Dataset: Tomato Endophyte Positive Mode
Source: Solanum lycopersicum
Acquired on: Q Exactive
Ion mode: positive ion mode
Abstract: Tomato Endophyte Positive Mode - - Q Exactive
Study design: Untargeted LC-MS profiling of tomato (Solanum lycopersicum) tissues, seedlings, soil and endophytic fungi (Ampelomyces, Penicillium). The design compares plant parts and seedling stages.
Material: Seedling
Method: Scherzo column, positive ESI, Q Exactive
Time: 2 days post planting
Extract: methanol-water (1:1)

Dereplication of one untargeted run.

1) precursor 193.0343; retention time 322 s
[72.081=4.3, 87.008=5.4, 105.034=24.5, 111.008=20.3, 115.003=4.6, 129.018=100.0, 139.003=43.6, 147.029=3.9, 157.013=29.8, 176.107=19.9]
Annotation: Neutral formula C6H8O7 ([M+H]+); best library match Citric acid, SMILES OC(=O)C(O)(CC(=O)O)CC(=O)O.
Peak formulas, by exact mass: 157.013 C6H5O5+ (loss of 2 H2O); 147.029 C5H7O5+ (loss of CH2O2); 129.018 C5H5O4+ (loss of CH2O2 + H2O); 115.003 C4H3O4+ (loss of C2H6O3); 111.008 C5H3O3+ (loss of CH6O4); 87.008 C3H3O3+

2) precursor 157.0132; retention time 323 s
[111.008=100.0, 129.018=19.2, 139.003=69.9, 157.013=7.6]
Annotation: Ion formula C6H5O5+; adduct and structure open. May be an in-source fragment. (p = 1.00).
Peak formulas, by exact mass: 157.013 C6H5O5+ precursor; 129.018 C5H5O4+ (loss of CO); 111.008 C5H3O3+ (loss of CH2O2)

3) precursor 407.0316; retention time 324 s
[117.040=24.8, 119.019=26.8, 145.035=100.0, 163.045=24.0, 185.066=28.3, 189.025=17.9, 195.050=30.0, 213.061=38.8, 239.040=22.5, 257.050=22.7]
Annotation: Unassigned.
